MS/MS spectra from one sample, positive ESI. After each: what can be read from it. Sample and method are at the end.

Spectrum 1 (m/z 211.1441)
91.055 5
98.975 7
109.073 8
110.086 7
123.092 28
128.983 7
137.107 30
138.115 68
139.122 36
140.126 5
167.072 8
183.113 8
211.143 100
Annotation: The ion is C11H19N2O2+. Confidence 0.97. RT = 0.8 min.
Annotated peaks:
- 123.092: C7H11N2+
- 137.107: C8H13N2+
- 183.113: C9H15N2O2+
- 211.143: C11H19N2O2+ (precursor)

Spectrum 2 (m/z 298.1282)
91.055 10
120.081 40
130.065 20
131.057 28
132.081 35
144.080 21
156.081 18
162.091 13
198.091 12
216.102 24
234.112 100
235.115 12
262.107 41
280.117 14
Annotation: Ion C14H20NO6+, likely [M+H]+ of C14H19NO6; structure open. Likely class: Carboxylic acids and derivatives. Confidence 0.99. RT = 0.6 min.
Annotated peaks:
- 91.055: C7H7+
- 120.081: C8H10N+
- 130.065: C9H8N+
- 132.081: C9H10N+
- 144.080: C10H10N+
- 156.081: C11H10N+
- 162.091: C10H12NO+
- 198.091: C13H12NO+
- 216.102: C13H14NO2+
- 234.112: C13H16NO3+
- 262.107: C14H16NO4+
- 280.117: C14H18NO5+
Structure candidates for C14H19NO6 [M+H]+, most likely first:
- O=C(O)C(Cc1ccccc1)NCC1(O)OCC(O)C1O (28%)
- O=CC(NC(Cc1ccccc1)C(=O)O)C(O)C(O)CO (in silico) (5%)
- O=C(O)C(Cc1ccccc1)N=CC(O)C(O)C(O)CO (in silico) (3%)
- none of these (64%)

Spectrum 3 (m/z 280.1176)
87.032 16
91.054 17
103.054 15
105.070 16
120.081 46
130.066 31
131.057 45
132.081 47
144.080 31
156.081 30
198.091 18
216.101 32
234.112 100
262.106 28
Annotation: The ion is C14H18NO5+. Confidence 1.00. RT = 0.6 min.
Annotated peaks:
- 91.054: C7H7+
- 103.054: C8H7+
- 105.070: C8H9+
- 120.081: C8H10N+
- 130.066: C9H8N+
- 132.081: C9H10N+
- 144.080: C10H10N+
- 156.081: C11H10N+
- 198.091: C13H12NO+
- 216.101: C13H14NO2+
- 234.112: C13H16NO3+
- 262.106: C14H16NO4+

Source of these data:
Source given for the study: food metagenome
MS platform: maXis
Study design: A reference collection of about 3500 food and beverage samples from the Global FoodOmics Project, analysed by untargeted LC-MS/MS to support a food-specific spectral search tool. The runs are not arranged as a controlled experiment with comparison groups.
Extract: ethanol
Method: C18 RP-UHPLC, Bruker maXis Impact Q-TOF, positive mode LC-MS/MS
Material: food and beverage
Study: Global Foodomics dataset 3500
